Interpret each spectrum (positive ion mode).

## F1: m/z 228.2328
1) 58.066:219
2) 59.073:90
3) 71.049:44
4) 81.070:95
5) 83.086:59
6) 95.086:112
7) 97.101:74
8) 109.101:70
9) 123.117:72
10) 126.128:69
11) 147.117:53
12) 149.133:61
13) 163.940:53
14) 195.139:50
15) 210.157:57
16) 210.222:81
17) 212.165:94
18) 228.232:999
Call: Composition C14H30NO+; not identified further. Retention 2.7 min.
Peaks:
228.232: C14H30NO+ (precursor)
210.222: C14H28N+
126.128: C8H16N+
123.117: C9H15+
109.101: C8H13+
97.101: C7H13+
95.086: C7H11+
83.086: C6H11+
81.070: C6H9+
71.049: C4H7O+
58.066: C3H8N+

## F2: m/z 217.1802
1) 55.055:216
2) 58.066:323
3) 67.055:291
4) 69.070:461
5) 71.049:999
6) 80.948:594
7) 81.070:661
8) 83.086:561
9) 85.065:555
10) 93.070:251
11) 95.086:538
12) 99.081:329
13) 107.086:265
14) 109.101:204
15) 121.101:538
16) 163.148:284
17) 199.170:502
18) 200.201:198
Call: Likely formula C12H24O3 ([M+H]+, ion C12H25O3+). Retention 2.8 min.
Peaks:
199.170: C12H23O2+
163.148: C12H19+
121.101: C9H13+
109.101: C8H13+
107.086: C8H11+
99.081: C6H11O+
95.086: C7H11+
93.070: C7H9+
85.065: C5H9O+
83.086: C6H11+
81.070: C6H9+
71.049: C4H7O+
69.070: C5H9+
67.055: C5H7+
55.055: C4H7+

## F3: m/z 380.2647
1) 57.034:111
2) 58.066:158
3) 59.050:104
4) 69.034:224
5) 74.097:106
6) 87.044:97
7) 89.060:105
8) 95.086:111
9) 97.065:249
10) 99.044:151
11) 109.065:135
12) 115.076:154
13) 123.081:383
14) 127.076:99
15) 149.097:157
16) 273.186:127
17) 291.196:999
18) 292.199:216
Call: Likely formula C18H34O7 ([M+NH4]+, ion C18H38NO7+). Retention 3.1 min.
Peaks:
291.196: C18H27O3+
149.097: C10H13O+
127.076: C7H11O2+
123.081: C8H11O+
115.076: C6H11O2+
109.065: C7H9O+
99.044: C5H7O2+
97.065: C6H9O+
95.086: C7H11+
89.060: C4H9O2+
87.044: C4H7O2+
69.034: C4H5O+
59.050: C3H7O+
57.034: C3H5O+

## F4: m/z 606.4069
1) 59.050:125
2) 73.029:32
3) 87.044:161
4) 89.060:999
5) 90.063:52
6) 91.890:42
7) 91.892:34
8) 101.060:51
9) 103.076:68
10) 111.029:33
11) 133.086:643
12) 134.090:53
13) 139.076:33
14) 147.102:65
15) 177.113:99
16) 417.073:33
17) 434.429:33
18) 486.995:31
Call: Likely formula C27H56O13 ([M+NH4]+, ion C27H60NO13+). Retention 3.1 min.
Peaks:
177.113: C8H17O4+
147.102: C7H15O3+
133.086: C6H13O3+
103.076: C5H11O2+
101.060: C5H9O2+
89.060: C4H9O2+
87.044: C4H7O2+
59.050: C3H7O+

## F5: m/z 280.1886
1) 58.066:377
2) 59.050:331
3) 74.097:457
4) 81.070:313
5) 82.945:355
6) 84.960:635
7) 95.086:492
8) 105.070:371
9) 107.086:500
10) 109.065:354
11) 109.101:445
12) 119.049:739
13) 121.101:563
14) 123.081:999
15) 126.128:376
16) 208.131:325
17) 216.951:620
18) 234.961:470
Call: Composition C14H27NNaO3+; not identified further. This ion alone may not settle the call. Retention 3.2 min.
Peaks:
208.131: C10H19NNaO2+
126.128: C8H16N+
123.081: C8H11O+
121.101: C9H13+
119.049: C8H7O+
109.101: C8H13+
109.065: C7H9O+
107.086: C8H11+
105.070: C8H9+
95.086: C7H11+
81.070: C6H9+
74.097: C4H12N+
59.050: C3H7O+
58.066: C3H8N+

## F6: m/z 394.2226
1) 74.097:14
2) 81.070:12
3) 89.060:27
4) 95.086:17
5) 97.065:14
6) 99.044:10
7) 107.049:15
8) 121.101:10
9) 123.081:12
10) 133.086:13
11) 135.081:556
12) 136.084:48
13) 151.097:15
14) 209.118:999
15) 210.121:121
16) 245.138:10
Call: Level 3: C21H28O6 | [M+NH4]+ | Bisphenol A bis(2,3-dihydroxypropyl) ether or isomer | CC(C)(c1ccc(OCC(O)CO)cc1)c1ccc(OCC(O)CO)cc1. Retention 3.5 min.
Peaks:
209.118: C12H17O3+
135.081: C9H11O+
107.049: C7H7O+

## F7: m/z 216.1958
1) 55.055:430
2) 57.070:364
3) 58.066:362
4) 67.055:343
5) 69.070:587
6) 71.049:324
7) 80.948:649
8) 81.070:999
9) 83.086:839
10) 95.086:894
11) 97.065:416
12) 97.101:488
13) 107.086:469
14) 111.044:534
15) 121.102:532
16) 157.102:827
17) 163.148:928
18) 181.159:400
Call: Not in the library, but it fragments like 12-Hydroxy lauric acid (O=C(O)CCCCCCCCCCCO) offset by -0.9840 = +HN -O. Formula C12H25NO2, [M+H]+. Treat the relationship as a lead only. Retention 3.5 min.
Peaks:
181.159: C12H21O+
163.148: C12H19+
121.102: C9H13+
107.086: C8H11+
97.101: C7H13+
97.065: C6H9O+
95.086: C7H11+
83.086: C6H11+
81.070: C6H9+
71.049: C4H7O+
69.070: C5H9+
67.055: C5H7+
58.066: C3H8N+
57.070: C4H9+
55.055: C4H7+

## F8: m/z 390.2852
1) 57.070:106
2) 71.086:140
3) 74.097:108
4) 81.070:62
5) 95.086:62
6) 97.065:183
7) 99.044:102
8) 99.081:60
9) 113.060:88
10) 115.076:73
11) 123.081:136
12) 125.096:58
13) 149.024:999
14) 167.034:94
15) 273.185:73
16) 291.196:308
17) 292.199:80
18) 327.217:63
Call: Composition C20H40NO6+; not identified further. This ion alone may not settle the call. Retention 3.5 min.
Peaks:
327.217: C18H31O5+
291.196: C18H27O3+
273.185: C18H25O2+
167.034: C8H7O4+
149.024: C8H5O3+
125.096: C8H13O+
123.081: C8H11O+
115.076: C6H11O2+
113.060: C6H9O2+
99.081: C6H11O+
99.044: C5H7O2+
97.065: C6H9O+
95.086: C7H11+
81.070: C6H9+
74.097: C4H12N+
71.086: C5H11+
57.070: C4H9+

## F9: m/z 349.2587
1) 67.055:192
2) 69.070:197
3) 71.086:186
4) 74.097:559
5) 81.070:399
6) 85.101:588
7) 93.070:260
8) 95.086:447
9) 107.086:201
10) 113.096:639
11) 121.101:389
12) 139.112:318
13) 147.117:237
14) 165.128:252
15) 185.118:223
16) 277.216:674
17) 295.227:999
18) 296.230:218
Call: Likely formula C18H36O6 ([M+H]+, ion C18H37O6+). Retention 3.6 min.
Peaks:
295.227: C18H31O3+
277.216: C18H29O2+
185.118: C10H17O3+
165.128: C11H17O+
147.117: C11H15+
139.112: C9H15O+
121.101: C9H13+
113.096: C7H13O+
107.086: C8H11+
95.086: C7H11+
93.070: C7H9+
85.101: C6H13+
81.070: C6H9+
71.086: C5H11+
69.070: C5H9+
67.055: C5H7+
Candidates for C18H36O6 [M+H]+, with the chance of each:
9,10,12,13-Tetrahydroxyoctadecanoic acid, CCCCCC(O)C(O)CC(O)C(O)CCCCCCCC(=O)O, p=0.34
Tetrasclerol E, CCCC(O)C(O)CCC(O)C(O)CCCCCCCCC(=O)O, p=0.06
other, p=0.60

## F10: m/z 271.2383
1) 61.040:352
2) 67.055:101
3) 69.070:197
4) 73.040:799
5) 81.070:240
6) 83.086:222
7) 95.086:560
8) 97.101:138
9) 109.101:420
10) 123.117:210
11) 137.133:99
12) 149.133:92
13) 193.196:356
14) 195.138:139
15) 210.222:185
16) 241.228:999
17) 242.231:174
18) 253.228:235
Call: Best formula C15H30N2O2 as [M+H]+; not identified further. Retention 3.6 min.
Peaks:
253.228: C15H29N2O+
241.228: C14H29N2O+
210.222: C14H28N+
193.196: C14H25+
149.133: C11H17+
137.133: C10H17+
123.117: C9H15+
109.101: C8H13+
97.101: C7H13+
95.086: C7H11+
83.086: C6H11+
81.070: C6H9+
73.040: C2H5N2O+
69.070: C5H9+
67.055: C5H7+

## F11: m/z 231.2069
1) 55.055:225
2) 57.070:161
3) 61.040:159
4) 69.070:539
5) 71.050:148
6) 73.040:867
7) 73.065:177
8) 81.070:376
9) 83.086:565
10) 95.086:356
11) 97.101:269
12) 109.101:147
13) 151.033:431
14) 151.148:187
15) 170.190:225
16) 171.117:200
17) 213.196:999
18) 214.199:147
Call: Likely formula C12H26N2O2 ([M+H]+, ion C12H27N2O2+). Retention 3.6 min.
Peaks:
213.196: C12H25N2O+
170.190: C11H24N+
151.148: C11H19+
109.101: C8H13+
97.101: C7H13+
95.086: C7H11+
83.086: C6H11+
81.070: C6H9+
73.065: C4H9O+
73.040: C2H5N2O+
71.050: C4H7O+
69.070: C5H9+
57.070: C4H9+
55.055: C4H7+

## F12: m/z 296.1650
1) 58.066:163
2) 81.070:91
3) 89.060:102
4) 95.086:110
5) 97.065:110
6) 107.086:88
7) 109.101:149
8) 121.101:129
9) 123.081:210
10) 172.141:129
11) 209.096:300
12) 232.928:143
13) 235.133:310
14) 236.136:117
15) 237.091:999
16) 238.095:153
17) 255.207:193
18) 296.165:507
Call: Composition C19H22NO2+; not identified further. Retention 3.6 min.
Peaks:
296.165: C19H22NO2+ (precursor)
237.091: C16H13O2+
209.096: C15H13O+
123.081: C8H11O+
121.101: C9H13+
109.101: C8H13+
107.086: C8H11+
97.065: C6H9O+
95.086: C7H11+
81.070: C6H9+
58.066: C3H8N+

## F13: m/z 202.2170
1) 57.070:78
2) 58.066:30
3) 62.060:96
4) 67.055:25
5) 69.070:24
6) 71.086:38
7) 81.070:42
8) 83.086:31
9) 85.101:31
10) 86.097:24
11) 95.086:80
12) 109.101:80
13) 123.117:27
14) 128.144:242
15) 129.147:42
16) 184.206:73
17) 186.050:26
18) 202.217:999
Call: Likely formula C12H27NO ([M+H]+, ion C12H28NO+). Retention 3.7 min.
Peaks:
202.217: C12H28NO+ (precursor)
184.206: C12H26N+
128.144: C8H18N+
109.101: C8H13+
95.086: C7H11+
86.097: C5H12N+
85.101: C6H13+
83.086: C6H11+
81.070: C6H9+
71.086: C5H11+
69.070: C5H9+
67.055: C5H7+
62.060: C2H8NO+
58.066: C3H8N+
57.070: C4H9+

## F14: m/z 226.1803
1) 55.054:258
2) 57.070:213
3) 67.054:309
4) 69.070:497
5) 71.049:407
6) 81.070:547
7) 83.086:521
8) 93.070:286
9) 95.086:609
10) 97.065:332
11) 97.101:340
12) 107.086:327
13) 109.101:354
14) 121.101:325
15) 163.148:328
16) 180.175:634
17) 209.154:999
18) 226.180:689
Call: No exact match. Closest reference: FA 13:1;O2 ([M+H-H2O]+ 227.1642), shifted by -0.9840 (+HN -O). That gives C13H24NO2+. Probably O replaced by NH (such as acid to amide); the site is not known. The scaffold is a hypothesis. Retention 3.7 min.
Peaks:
226.180: C13H24NO2+ (precursor)
180.175: C12H22N+
163.148: C12H19+
121.101: C9H13+
109.101: C8H13+
107.086: C8H11+
97.101: C7H13+
97.065: C6H9O+
95.086: C7H11+
93.070: C7H9+
83.086: C6H11+
81.070: C6H9+
71.049: C4H7O+
69.070: C5H9+
67.054: C5H7+
57.070: C4H9+
55.054: C4H7+

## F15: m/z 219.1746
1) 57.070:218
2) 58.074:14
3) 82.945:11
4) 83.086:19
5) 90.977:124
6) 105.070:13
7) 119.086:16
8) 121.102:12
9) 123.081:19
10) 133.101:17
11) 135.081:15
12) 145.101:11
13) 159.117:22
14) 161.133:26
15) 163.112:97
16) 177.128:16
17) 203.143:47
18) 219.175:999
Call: Likely formula C15H22O ([M+H]+, ion C15H23O+). Retention 3.8 min.
Peaks:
219.175: C15H23O+ (precursor)
203.143: C14H19O+
177.128: C12H17O+
163.112: C11H15O+
161.133: C12H17+
159.117: C12H15+
145.101: C11H13+
135.081: C9H11O+
133.101: C10H13+
123.081: C8H11O+
121.102: C9H13+
119.086: C9H11+
105.070: C8H9+
83.086: C6H11+
57.070: C4H9+
Candidates, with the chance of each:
3,5-Di-tert-butylbenzaldehyde, CC(C)(C)c1cc(C=O)cc(C(C)(C)C)c1 as [M+H]+, p=0.19
3,5-Di-tert-butyl-4-hydroxybenzyl alcohol, CC(C)(C)c1cc(CO)cc(C(C)(C)C)c1O as [M+H-H2O]+, p=0.05
other, p=0.76

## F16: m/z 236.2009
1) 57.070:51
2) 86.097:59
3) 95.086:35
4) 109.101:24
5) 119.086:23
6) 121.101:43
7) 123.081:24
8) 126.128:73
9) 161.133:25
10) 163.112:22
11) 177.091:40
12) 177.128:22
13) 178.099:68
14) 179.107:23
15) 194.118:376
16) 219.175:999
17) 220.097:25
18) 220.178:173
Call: Likely formula C15H22O ([M+NH4]+, ion C15H26NO+). Retention 3.8 min.
Peaks:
219.175: C15H23O+
121.101: C9H13+
57.070: C4H9+

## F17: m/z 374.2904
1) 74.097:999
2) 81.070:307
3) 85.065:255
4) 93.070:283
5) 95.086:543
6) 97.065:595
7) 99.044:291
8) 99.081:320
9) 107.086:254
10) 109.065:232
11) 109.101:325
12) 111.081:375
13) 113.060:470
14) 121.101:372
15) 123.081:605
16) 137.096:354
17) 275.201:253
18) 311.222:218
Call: Composition C20H40NO5+; not identified further. Retention 3.9 min.
Peaks:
311.222: C18H31O4+
275.201: C18H27O2+
137.096: C9H13O+
123.081: C8H11O+
121.101: C9H13+
113.060: C6H9O2+
111.081: C7H11O+
109.101: C8H13+
109.065: C7H9O+
107.086: C8H11+
99.081: C6H11O+
99.044: C5H7O2+
97.065: C6H9O+
95.086: C7H11+
93.070: C7H9+
85.065: C5H9O+
81.070: C6H9+
74.097: C4H12N+

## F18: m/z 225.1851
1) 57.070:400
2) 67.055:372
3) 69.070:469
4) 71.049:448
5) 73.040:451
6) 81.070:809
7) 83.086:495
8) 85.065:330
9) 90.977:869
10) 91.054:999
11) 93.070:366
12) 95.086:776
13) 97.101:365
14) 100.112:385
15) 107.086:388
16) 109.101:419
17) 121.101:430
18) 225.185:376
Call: Composition C14H25O2+; not identified further. Retention 3.9 min.
Peaks:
225.185: C14H25O2+ (precursor)
121.101: C9H13+
109.101: C8H13+
107.086: C8H11+
97.101: C7H13+
95.086: C7H11+
93.070: C7H9+
91.054: C7H7+
85.065: C5H9O+
83.086: C6H11+
81.070: C6H9+
71.049: C4H7O+
69.070: C5H9+
67.055: C5H7+
57.070: C4H9+

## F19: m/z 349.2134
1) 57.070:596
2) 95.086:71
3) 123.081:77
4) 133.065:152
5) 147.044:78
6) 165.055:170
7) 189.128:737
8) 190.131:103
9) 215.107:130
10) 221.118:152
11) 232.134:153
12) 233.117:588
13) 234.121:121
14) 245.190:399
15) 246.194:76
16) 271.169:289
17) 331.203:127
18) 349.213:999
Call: Likely formula C19H28N2O4 ([M+H]+, ion C19H29N2O4+). Retention 3.9 min.
Peaks:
349.213: C19H29N2O4+ (precursor)
331.203: C19H27N2O3+
271.169: C18H23O2+
245.190: C17H25O+
233.117: C14H17O3+
232.134: C14H18NO2+
221.118: C13H17O3+
215.107: C14H15O2+
189.128: C13H17O+
165.055: C9H9O3+
147.044: C9H7O2+
133.065: C9H9O+
123.081: C8H11O+
95.086: C7H11+
57.070: C4H9+

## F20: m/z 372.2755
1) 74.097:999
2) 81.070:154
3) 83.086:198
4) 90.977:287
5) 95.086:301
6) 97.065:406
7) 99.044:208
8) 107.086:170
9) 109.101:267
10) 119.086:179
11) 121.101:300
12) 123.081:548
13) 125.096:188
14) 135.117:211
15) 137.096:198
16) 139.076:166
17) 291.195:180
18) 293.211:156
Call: Composition C20H38NO5+; not identified further. Retention 4.0 min.
Peaks:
293.211: C18H29O3+
291.195: C18H27O3+
139.076: C8H11O2+
137.096: C9H13O+
135.117: C10H15+
125.096: C8H13O+
123.081: C8H11O+
121.101: C9H13+
119.086: C9H11+
109.101: C8H13+
107.086: C8H11+
99.044: C5H7O2+
97.065: C6H9O+
95.086: C7H11+
83.086: C6H11+
81.070: C6H9+

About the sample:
Acquired on: Q Exactive
This injection: run type: blank
Study: U19 T1000 Serum Untargeted Metabolomics
Accession: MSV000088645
